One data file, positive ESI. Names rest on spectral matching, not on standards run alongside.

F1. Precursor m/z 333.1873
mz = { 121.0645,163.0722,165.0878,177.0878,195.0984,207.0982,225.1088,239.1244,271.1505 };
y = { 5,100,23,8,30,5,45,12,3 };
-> C12H25N6O5+; most likely C12H24N6O5 as [M+H]+. No structure assigned. Retention time: 199 s.
Candidates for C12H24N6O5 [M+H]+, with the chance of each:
  COCN(COC)c1nc(NCO)nc(N(COC)COC)n1 47%
  COCNc1nc(N(CO)COC)nc(N(COC)COC)n1 30%
  none of these 23%
Peaks:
  239.1244: C9H15N6O2+
  177.0878: C7H9N6+
  165.0878: C6H9N6+
  163.0722: C6H7N6+
  121.0645: C8H9O+

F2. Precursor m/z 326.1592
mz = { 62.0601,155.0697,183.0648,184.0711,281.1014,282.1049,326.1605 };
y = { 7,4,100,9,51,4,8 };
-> Composition C16H24NO6+; not identified further. Retention time: 193 s.
Peaks:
  326.1605: C16H24NO6+ precursor
  281.1014: C14H17O6+
  183.0648: C9H11O4+
  62.0601: C2H8NO+

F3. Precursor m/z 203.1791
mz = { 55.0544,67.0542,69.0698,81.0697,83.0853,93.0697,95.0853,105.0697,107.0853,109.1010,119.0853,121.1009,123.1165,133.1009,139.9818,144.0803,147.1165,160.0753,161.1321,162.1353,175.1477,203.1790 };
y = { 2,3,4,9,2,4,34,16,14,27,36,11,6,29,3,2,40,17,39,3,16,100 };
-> Composition C15H23+; not identified further. Retention time: 190 s.
Peaks:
  203.1790: C15H23+ precursor
  175.1477: C13H19+
  161.1321: C12H17+
  147.1165: C11H15+
  133.1009: C10H13+
  123.1165: C9H15+
  119.0853: C9H11+
  109.1010: C8H13+
  107.0853: C8H11+
  105.0697: C8H9+
  95.0853: C7H11+
  93.0697: C7H9+
  83.0853: C6H11+
  81.0697: C6H9+
  69.0698: C5H9+
  67.0542: C5H7+
  55.0544: C4H7+

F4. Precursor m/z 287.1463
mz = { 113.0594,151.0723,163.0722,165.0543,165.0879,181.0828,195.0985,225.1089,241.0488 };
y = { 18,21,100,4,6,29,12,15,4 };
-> Unassigned. Retention time: 199 s.

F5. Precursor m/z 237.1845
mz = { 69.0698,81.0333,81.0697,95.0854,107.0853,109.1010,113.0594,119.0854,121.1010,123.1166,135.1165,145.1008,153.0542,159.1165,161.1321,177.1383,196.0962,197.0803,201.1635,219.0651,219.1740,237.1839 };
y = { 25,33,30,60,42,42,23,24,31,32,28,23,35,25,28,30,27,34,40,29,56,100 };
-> Composition C15H25O2+; not identified further. Retention time: 193 s.
Peaks:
  237.1839: C15H25O2+ precursor
  219.1740: C15H23O+
  201.1635: C15H21+
  161.1321: C12H17+
  159.1165: C12H15+
  135.1165: C10H15+
  123.1166: C9H15+
  119.0854: C9H11+
  113.0594: C6H9O2+
  109.1010: C8H13+
  107.0853: C8H11+
  95.0854: C7H11+
  81.0697: C6H9+
  81.0333: C5H5O+
  69.0698: C5H9+

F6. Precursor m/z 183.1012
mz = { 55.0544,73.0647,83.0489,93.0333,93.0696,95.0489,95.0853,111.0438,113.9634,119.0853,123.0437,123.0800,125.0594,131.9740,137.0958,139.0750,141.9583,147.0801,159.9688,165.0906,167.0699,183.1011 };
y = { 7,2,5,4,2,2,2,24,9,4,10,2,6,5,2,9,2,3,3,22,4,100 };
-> Composition C10H15O3+; not identified further. Retention time: 198 s.
Peaks:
  183.1011: C10H15O3+ precursor
  167.0699: C9H11O3+
  165.0906: C10H13O2+
  147.0801: C10H11O+
  139.0750: C8H11O2+
  137.0958: C9H13O+
  125.0594: C7H9O2+
  123.0800: C8H11O+
  123.0437: C7H7O2+
  119.0853: C9H11+
  111.0438: C6H7O2+
  95.0853: C7H11+
  95.0489: C6H7O+
  93.0696: C7H9+
  93.0333: C6H5O+
  83.0489: C5H7O+
  73.0647: C4H9O+
  55.0544: C4H7+

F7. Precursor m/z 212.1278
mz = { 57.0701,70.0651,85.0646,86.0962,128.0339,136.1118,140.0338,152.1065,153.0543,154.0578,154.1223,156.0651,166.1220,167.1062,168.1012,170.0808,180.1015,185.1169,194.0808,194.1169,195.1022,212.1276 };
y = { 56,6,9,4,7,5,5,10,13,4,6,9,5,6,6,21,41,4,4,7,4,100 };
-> Composition C11H18NO3+; not identified further. Retention time: 192 s.
Peaks:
  212.1276: C11H18NO3+ precursor
  194.1169: C11H16NO2+
  185.1169: C10H17O3+
  180.1015: C10H14NO2+
  170.0808: C8H12NO3+
  168.1012: C9H14NO2+
  167.1062: C10H15O2+
  166.1220: C10H16NO+
  156.0651: C7H10NO3+
  154.1223: C9H16NO+
  153.0543: C8H9O3+
  152.1065: C9H14NO+
  140.0338: C6H6NO3+
  136.1118: C9H14N+
  128.0339: C5H6NO3+
  86.0962: C5H12N+
  85.0646: C5H9O+
  70.0651: C4H8N+
  57.0701: C4H9+

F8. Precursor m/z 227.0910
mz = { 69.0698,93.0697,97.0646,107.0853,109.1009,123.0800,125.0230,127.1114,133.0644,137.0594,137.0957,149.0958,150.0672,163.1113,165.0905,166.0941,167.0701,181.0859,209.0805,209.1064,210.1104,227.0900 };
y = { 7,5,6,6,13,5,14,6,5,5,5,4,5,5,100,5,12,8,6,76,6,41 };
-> C11H15O5+; most likely C11H14O5 as [M+H]+. No structure assigned. Retention time: 197 s.
Peaks:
  227.0900: C11H15O5+ precursor
  209.0805: C11H13O4+
  181.0859: C10H13O3+
  167.0701: C9H11O3+
  165.0905: C10H13O2+
  149.0958: C10H13O+
  137.0957: C9H13O+
  137.0594: C8H9O2+
  133.0644: C9H9O+
  127.1114: C8H15O+
  125.0230: C6H5O3+
  123.0800: C8H11O+
  109.1009: C8H13+
  107.0853: C8H11+
  97.0646: C6H9O+
  93.0697: C7H9+
  69.0698: C5H9+

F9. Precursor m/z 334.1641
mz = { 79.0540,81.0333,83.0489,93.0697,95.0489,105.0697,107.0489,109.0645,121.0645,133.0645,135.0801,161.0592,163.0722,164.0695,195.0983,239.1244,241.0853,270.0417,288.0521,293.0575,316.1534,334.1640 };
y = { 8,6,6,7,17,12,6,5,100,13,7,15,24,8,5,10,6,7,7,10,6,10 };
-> Composition C18H24NO5+; not identified further. Retention time: 196 s.
Peaks:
  334.1640: C18H24NO5+ precursor
  316.1534: C18H22NO4+
  241.0853: C15H13O3+
  164.0695: C9H10NO2+
  161.0592: C10H9O2+
  135.0801: C9H11O+
  133.0645: C9H9O+
  121.0645: C8H9O+
  109.0645: C7H9O+
  107.0489: C7H7O+
  105.0697: C8H9+
  95.0489: C6H7O+
  93.0697: C7H9+
  83.0489: C5H7O+
  81.0333: C5H5O+
  79.0540: C6H7+

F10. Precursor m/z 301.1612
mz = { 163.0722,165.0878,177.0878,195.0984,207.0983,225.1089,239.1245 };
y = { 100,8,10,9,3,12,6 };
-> C11H21N6O4+; most likely C11H20N6O4 as [M+H]+. No structure assigned. Retention time: 198 s.
Candidates, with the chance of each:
  COCNc1nc(N(CO)COC)nc(N(CO)COC)n1 as [M+H-H2O]+ 18%
  COCNc1nc(NC(C)=O)nc(N(COC)COC)n1 as [M+H]+ 7%
  COCN(CO)c1nc(NCO)nc(N(COC)COC)n1 as [M+H-H2O]+ 6%
  COCNc1nc(N(C)COC)nc(N(C=O)COC)n1 as [M+H]+ 4%
  none of these 65%
Peaks:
  239.1245: C9H15N6O2+
  225.1089: C8H13N6O2+
  195.0984: C7H11N6O+
  165.0878: C6H9N6+
  163.0722: C6H7N6+

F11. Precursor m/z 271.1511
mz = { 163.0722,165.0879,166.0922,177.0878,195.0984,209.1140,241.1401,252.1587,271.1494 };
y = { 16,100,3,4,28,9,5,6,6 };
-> Composition C12H24NaO5+; not identified further. Another ion of the same compound would help confirm this. Retention time: 200 s.
Peaks:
  271.1494: C12H24NaO5+ precursor
  241.1401: C11H22NaO4+
  209.1140: C10H18NaO3+
  195.0984: C9H16NaO3+
  165.0879: C8H14NaO2+

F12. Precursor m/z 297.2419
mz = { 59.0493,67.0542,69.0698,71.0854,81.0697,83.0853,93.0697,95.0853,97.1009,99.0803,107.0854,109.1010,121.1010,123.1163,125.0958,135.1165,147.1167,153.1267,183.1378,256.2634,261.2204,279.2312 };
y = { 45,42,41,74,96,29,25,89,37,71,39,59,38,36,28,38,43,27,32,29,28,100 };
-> Composition C18H33O3+; not identified further. Retention time: 189 s.
Peaks:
  279.2312: C18H31O2+
  261.2204: C18H29O+
  183.1378: C11H19O2+
  153.1267: C10H17O+
  147.1167: C11H15+
  135.1165: C10H15+
  125.0958: C8H13O+
  123.1163: C9H15+
  109.1010: C8H13+
  107.0854: C8H11+
  99.0803: C6H11O+
  97.1009: C7H13+
  95.0853: C7H11+
  93.0697: C7H9+
  83.0853: C6H11+
  81.0697: C6H9+
  71.0854: C5H11+
  69.0698: C5H9+
  67.0542: C5H7+
  59.0493: C3H7O+

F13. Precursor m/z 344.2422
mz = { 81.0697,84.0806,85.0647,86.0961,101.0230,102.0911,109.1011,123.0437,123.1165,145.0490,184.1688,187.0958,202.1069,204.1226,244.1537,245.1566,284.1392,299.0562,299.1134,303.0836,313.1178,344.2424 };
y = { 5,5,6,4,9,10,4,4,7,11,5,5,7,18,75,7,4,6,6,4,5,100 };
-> C18H34NO5+; most likely C18H33NO5 as [M+H]+. No structure assigned. Likely class: Fatty Acyls. Retention time: 193 s.
Candidates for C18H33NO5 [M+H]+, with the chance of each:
  CC(C)OC(=O)CCC(=O)OCCN1C(C)(C)CC(O)CC1(C)C (in silico) 8%
  COC(C)C(=O)CCC(=O)OCCN1C(C)(C)CC(O)CC1(C)C 6%
  CCCOC(=O)CCC(=O)OCCN1C(C)(C)CC(O)CC1(C)C (in silico) 4%
  none of these 82%
Peaks:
  344.2424: C18H34NO5+ precursor
  244.1537: C12H22NO4+
  204.1226: C9H18NO4+
  202.1069: C9H16NO4+
  187.0958: C9H15O4+
  184.1688: C11H22NO+
  145.0490: C6H9O4+
  123.1165: C9H15+
  123.0437: C7H7O2+
  109.1011: C8H13+
  102.0911: C5H12NO+
  101.0230: C4H5O3+
  86.0961: C5H12N+
  85.0647: C5H9O+
  84.0806: C5H10N+
  81.0697: C6H9+

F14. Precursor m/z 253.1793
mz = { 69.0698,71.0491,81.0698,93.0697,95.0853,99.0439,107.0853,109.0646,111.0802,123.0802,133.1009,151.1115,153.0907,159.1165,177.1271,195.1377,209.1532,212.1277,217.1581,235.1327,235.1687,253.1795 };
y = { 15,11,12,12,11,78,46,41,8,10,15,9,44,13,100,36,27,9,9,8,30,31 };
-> C15H25O3+; most likely C15H24O3 as [M+H]+. No structure assigned. Retention time: 204 s.
Peaks:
  253.1795: C15H25O3+ precursor
  235.1687: C15H23O2+
  217.1581: C15H21O+
  209.1532: C13H21O2+
  195.1377: C12H19O2+
  177.1271: C12H17O+
  159.1165: C12H15+
  153.0907: C9H13O2+
  151.1115: C10H15O+
  133.1009: C10H13+
  123.0802: C8H11O+
  111.0802: C7H11O+
  109.0646: C7H9O+
  107.0853: C8H11+
  99.0439: C5H7O2+
  95.0853: C7H11+
  93.0697: C7H9+
  81.0698: C6H9+
  71.0491: C4H7O+
  69.0698: C5H9+

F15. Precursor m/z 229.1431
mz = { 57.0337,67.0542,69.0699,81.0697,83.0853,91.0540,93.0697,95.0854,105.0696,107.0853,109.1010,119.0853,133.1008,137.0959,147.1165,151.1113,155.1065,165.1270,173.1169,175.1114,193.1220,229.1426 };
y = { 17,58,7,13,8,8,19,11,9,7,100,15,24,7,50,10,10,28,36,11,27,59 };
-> C12H21O4+; most likely C12H20O4 as [M+H]+. No structure assigned. Retention time: 200 s.
Peaks:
  229.1426: C12H21O4+ precursor
  193.1220: C12H17O2+
  175.1114: C12H15O+
  173.1169: C9H17O3+
  165.1270: C11H17O+
  155.1065: C9H15O2+
  151.1113: C10H15O+
  147.1165: C11H15+
  137.0959: C9H13O+
  133.1008: C10H13+
  119.0853: C9H11+
  109.1010: C8H13+
  107.0853: C8H11+
  105.0696: C8H9+
  95.0854: C7H11+
  93.0697: C7H9+
  91.0540: C7H7+
  83.0853: C6H11+
  81.0697: C6H9+
  69.0699: C5H9+
  67.0542: C5H7+
  57.0337: C3H5O+

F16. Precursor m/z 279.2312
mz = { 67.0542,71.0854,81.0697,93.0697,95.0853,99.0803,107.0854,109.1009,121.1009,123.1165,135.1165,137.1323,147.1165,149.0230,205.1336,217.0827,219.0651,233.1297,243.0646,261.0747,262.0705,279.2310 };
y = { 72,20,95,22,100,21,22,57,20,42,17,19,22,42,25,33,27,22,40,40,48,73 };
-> Composition C18H31O2+; not identified further. Retention time: 198 s.
Peaks:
  279.2310: C18H31O2+ precursor
  147.1165: C11H15+
  137.1323: C10H17+
  135.1165: C10H15+
  123.1165: C9H15+
  109.1009: C8H13+
  107.0854: C8H11+
  99.0803: C6H11O+
  95.0853: C7H11+
  93.0697: C7H9+
  81.0697: C6H9+
  71.0854: C5H11+
  67.0542: C5H7+

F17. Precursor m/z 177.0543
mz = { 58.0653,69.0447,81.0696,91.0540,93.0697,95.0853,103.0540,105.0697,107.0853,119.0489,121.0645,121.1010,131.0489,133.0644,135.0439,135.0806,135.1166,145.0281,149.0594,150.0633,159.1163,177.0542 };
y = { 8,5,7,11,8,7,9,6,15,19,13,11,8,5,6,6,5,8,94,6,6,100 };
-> Composition C10H9O3+; not identified further. Retention time: 199 s.
Peaks:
  177.0542: C10H9O3+ precursor
  149.0594: C9H9O2+
  145.0281: C9H5O2+
  135.0439: C8H7O2+
  133.0644: C9H9O+
  131.0489: C9H7O+
  121.0645: C8H9O+
  119.0489: C8H7O+
  105.0697: C8H9+
  103.0540: C8H7+
  93.0697: C7H9+
  91.0540: C7H7+

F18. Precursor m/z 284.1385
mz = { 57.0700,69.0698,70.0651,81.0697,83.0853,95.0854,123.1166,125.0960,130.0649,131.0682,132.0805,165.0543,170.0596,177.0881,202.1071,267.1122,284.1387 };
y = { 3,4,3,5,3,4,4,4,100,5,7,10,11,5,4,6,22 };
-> Level 3: C16H17N3O2 | [M+H]+ | cyclo(L-Trp-L-Pro) or isomer | O=C1NC(Cc2c[nH]c3ccccc23)C(=O)N2CCCC12. Class: Organic acids and derivatives > Carboxylic acids and derivatives. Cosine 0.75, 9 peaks. Retention time: 197 s.
Peaks:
  284.1387: C16H18N3O2+ precursor
  170.0596: C11H8NO+
  132.0805: C9H10N+
  130.0649: C9H8N+

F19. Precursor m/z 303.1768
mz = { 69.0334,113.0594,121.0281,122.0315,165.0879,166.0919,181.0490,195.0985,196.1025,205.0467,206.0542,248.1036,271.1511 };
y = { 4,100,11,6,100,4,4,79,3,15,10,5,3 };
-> Composition C11H23N6O4+; not identified further. Retention time: 190 s.
Peaks:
  165.0879: C6H9N6+
  121.0281: C7H5O2+
  113.0594: C6H9O2+

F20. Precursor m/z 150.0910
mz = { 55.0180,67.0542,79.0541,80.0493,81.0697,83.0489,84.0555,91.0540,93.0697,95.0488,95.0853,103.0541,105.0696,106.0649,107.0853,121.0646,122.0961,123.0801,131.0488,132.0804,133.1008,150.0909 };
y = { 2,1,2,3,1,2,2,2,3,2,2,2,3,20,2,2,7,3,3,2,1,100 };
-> Composition C9H12NO+; not identified further. Retention time: 188 s.
Peaks:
  150.0909: C9H12NO+ precursor
  132.0804: C9H10N+
  123.0801: C8H11O+
  122.0961: C8H12N+
  121.0646: C8H9O+
  107.0853: C8H11+
  106.0649: C7H8N+
  105.0696: C8H9+
  103.0541: C8H7+
  95.0853: C7H11+
  95.0488: C6H7O+
  93.0697: C7H9+
  91.0540: C7H7+
  83.0489: C5H7O+
  81.0697: C6H9+
  80.0493: C5H6N+
  79.0541: C6H7+
  67.0542: C5H7+
  55.0180: C3H3O+

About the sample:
Species: Alternaria
Mass spectrometer: Q Exactive
Study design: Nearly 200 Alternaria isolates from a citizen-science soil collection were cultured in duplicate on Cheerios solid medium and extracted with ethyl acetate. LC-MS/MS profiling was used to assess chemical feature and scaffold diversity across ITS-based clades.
Time: 3 weeks
Method: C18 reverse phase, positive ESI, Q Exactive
Material: fungal culture extract
Extract: ethyl acetate
Study: Chemical and Genetic Fungal Diversity
Keywords: LCMS, ALTERNARIA
